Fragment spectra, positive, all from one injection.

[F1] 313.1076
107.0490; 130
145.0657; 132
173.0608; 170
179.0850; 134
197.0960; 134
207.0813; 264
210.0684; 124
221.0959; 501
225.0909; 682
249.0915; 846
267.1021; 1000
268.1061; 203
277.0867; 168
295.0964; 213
Ion C18H17O5+, likely [M+H]+ of C18H16O5; structure open. Eluted at 223 s.
Peak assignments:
  107.0490: C7H7O+
  145.0657: C10H9O+
  173.0608: C11H9O2+
  179.0850: C14H11+
  197.0960: C14H13O+
  207.0813: C15H11O+
  210.0684: C14H10O2+•
  221.0959: C16H13O+
  225.0909: C15H13O2+
  249.0915: C17H13O2+
  267.1021: C17H15O3+
  277.0867: C18H13O3+
  295.0964: C18H15O4+

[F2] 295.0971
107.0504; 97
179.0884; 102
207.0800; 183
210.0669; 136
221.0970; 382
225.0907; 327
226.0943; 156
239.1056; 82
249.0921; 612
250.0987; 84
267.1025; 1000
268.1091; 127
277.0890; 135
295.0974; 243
Composition C18H15O4+; not identified further. Eluted at 224 s.
Peak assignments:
  207.0800: C15H11O+
  210.0669: C14H10O2+•
  221.0970: C16H13O+
  225.0907: C15H13O2+
  239.1056: C16H15O2+
  249.0921: C17H13O2+
  267.1025: C17H15O3+
  295.0974: C18H15O4+ precursor

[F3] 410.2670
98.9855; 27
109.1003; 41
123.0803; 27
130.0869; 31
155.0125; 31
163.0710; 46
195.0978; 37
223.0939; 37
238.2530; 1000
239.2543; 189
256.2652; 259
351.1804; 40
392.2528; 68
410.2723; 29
[M+H]+ of LPE O-14:1, C19H40NO6P. Eluted at 363 s.
Peak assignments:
  109.1003: C8H13+
  238.2530: C16H32N+
  256.2652: C16H34NO+

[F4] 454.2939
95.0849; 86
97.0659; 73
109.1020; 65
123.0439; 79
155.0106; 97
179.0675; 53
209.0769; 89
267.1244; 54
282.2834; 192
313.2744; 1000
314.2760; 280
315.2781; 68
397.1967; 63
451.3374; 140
Lipid: LPE 16:0 (C21H44NO7P, [M+H]+). Eluted at 386 s.
Peak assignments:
  95.0849: C7H11+
  109.1020: C8H13+
  155.0106: C3H8O5P+
  313.2744: C19H37O3+

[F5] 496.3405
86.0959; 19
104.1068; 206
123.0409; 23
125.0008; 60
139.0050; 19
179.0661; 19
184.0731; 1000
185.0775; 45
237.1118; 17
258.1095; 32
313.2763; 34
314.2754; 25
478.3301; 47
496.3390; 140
lysophosphatidylcholine; LPC 16:0; C24H50NO7P; [M+H]+. Eluted at 389 s.
Peak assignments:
  104.1068: C5H14NO+
  125.0008: C2H6O4P+
  184.0731: C5H15NO4P+
  478.3301: C24H49NO6P+
  496.3390: C24H51NO7P+ precursor

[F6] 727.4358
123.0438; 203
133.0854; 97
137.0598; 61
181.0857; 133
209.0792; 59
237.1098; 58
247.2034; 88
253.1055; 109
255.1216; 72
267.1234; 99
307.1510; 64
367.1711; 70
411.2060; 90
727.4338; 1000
Unknown. Eluted at 413 s.

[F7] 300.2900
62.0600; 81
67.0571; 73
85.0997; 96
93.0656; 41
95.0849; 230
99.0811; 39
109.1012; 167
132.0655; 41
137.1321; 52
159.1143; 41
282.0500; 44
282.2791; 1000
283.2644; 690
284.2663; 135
Tentative: Palmitoylethanolamide (C18H37NO2, [M+H]+), CCCCCCCCCCCCCCCC(=O)NCCO, or a close isomer. Lipid shorthand: NAE 16:0. Branching and double-bond position are not determined by this spectrum. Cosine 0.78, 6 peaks. Eluted at 441 s.
Peak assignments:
  62.0600: C2H8NO+
  282.2791: C18H36NO+
  283.2644: C18H35O2+

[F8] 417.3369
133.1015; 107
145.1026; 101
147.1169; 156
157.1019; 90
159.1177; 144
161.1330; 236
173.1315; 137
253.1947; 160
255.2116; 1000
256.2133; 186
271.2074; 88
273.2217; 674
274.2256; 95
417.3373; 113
Formula C27H44O3, ion [M+H]+. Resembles Tigogenin (CC1CCC2(OC1)OC1CC3C4CCC5CC(O)CCC5(C)C4CCC3(C)C1C2C) but not peak for peak; possibly an isomer. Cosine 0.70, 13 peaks. Eluted at 499 s.
Peak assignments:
  133.1015: C10H13+
  147.1169: C11H15+
  159.1177: C12H15+
  161.1330: C12H17+
  173.1315: C13H17+
  255.2116: C19H27+
  273.2217: C19H29O+
  417.3373: C27H45O3+ precursor

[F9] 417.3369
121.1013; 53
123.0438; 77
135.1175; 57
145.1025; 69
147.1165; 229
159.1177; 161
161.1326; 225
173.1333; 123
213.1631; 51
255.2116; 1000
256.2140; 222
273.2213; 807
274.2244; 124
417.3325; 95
Level 3: C27H44O3 | [M+H]+ | Tigogenin or isomer | CC1CCC2(OC1)OC1CC3C4CCC5CC(O)CCC5(C)C4CCC3(C)C1C2C. Eluted at 500 s.
Peak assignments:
  121.1013: C9H13+
  135.1175: C10H15+
  147.1165: C11H15+
  159.1177: C12H15+
  161.1326: C12H17+
  173.1333: C13H17+
  213.1631: C16H21+
  255.2116: C19H27+
  273.2213: C19H29O+
  417.3325: C27H45O3+ precursor

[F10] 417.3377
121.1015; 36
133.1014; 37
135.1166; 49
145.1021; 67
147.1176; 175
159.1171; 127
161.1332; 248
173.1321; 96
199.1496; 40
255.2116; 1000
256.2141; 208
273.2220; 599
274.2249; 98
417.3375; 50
Level 3: C27H44O3 | [M+H]+ | Tigogenin or isomer | CC1CCC2(OC1)OC1CC3C4CCC5CC(O)CCC5(C)C4CCC3(C)C1C2C. Eluted at 505 s.
Peak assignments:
  121.1015: C9H13+
  133.1014: C10H13+
  135.1166: C10H15+
  145.1021: C11H13+
  147.1176: C11H15+
  159.1171: C12H15+
  161.1332: C12H17+
  173.1321: C13H17+
  255.2116: C19H27+
  273.2220: C19H29O+
  417.3375: C27H45O3+ precursor

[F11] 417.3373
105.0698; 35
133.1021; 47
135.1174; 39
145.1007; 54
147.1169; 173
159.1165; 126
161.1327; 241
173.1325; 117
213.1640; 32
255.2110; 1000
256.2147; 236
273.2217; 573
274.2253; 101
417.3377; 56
Tentative: Tigogenin (C27H44O3, [M+H]+), CC1CCC2(OC1)OC1CC3C4CCC5CC(O)CCC5(C)C4CCC3(C)C1C2C, or a close isomer. Eluted at 507 s.
Peak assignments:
  105.0698: C8H9+
  133.1021: C10H13+
  135.1174: C10H15+
  145.1007: C11H13+
  147.1169: C11H15+
  159.1165: C12H15+
  161.1327: C12H17+
  173.1325: C13H17+
  213.1640: C16H21+
  255.2110: C19H27+
  273.2217: C19H29O+
  417.3377: C27H45O3+ precursor

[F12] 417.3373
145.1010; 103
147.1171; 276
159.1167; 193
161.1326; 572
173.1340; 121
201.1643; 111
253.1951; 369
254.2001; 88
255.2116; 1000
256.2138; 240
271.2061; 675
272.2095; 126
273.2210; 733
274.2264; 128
Tentative: Tigogenin (C27H44O3, [M+H]+), CC1CCC2(OC1)OC1CC3C4CCC5CC(O)CCC5(C)C4CCC3(C)C1C2C, or a close isomer. Eluted at 515 s.
Peak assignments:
  145.1010: C11H13+
  147.1171: C11H15+
  159.1167: C12H15+
  161.1326: C12H17+
  255.2116: C19H27+
  273.2210: C19H29O+

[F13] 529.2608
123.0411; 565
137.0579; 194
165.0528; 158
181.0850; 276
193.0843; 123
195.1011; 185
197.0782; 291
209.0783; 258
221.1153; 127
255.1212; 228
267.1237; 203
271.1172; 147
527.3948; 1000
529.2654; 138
No annotation. Eluted at 534 s.

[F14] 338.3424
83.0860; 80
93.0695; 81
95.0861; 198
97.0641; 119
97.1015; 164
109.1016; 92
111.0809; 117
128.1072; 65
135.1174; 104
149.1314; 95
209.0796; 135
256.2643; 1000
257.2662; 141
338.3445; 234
Ion C22H44NO+, likely [M+H]+ of C22H43NO; structure open. Eluted at 535 s.
Peak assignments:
  83.0860: C6H11+
  93.0695: C7H9+
  95.0861: C7H11+
  97.0641: C6H9O+
  97.1015: C7H13+
  109.1016: C8H13+
  111.0809: C7H11O+
  128.1072: C7H14NO+
  135.1174: C10H15+
  149.1314: C11H17+
  256.2643: C16H34NO+
  338.3445: C22H44NO+ precursor

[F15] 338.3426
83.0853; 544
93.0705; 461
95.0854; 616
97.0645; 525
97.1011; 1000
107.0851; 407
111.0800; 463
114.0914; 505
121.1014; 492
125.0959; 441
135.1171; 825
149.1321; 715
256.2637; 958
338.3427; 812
Composition C22H44NO+; not identified further. Eluted at 544 s.
Peak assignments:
  83.0853: C6H11+
  93.0705: C7H9+
  95.0854: C7H11+
  97.0645: C6H9O+
  97.1011: C7H13+
  107.0851: C8H11+
  111.0800: C7H11O+
  114.0914: C6H12NO+
  121.1014: C9H13+
  125.0959: C8H13O+
  135.1171: C10H15+
  149.1321: C11H17+
  256.2637: C16H34NO+
  338.3427: C22H44NO+ precursor

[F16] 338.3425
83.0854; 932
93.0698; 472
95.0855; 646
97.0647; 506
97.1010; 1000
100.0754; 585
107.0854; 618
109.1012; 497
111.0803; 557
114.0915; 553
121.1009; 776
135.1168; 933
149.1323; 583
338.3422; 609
Composition C22H44NO+; not identified further. Likely class: Fatty Acyls. Eluted at 548 s.
Peak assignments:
  83.0854: C6H11+
  93.0698: C7H9+
  95.0855: C7H11+
  97.0647: C6H9O+
  97.1010: C7H13+
  100.0754: C5H10NO+
  107.0854: C8H11+
  109.1012: C8H13+
  111.0803: C7H11O+
  114.0915: C6H12NO+
  121.1009: C9H13+
  135.1168: C10H15+
  149.1323: C11H17+
  338.3422: C22H44NO+ precursor

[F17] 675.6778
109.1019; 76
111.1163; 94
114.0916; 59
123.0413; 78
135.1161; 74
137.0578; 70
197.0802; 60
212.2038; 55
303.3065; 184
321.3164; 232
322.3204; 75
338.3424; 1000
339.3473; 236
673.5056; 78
Composition C44H87N2O2+; not identified further. Eluted at 549 s.
Peak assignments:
  109.1019: C8H13+
  111.1163: C8H15+
  114.0916: C6H12NO+
  135.1161: C10H15+
  303.3065: C22H39+
  321.3164: C22H41O+
  338.3424: C22H44NO+

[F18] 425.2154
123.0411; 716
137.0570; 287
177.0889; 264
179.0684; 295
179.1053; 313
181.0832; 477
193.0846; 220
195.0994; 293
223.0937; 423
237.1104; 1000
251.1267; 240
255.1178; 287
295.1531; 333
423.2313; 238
Ion C20H34NaO8+, likely [M+Na]+ of C20H34O8; structure open. Eluted at 625 s.
Peak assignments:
  179.1053: C9H16NaO2+

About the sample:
Organism or sample type: Ceratotherium simum simum
Instrument: maXis
Preparation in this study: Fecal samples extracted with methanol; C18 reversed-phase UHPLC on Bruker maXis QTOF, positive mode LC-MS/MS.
This injection: material: feces; method: C18 UHPLC, Bruker maXis QTOF, positive mode; extract: methanol
Study: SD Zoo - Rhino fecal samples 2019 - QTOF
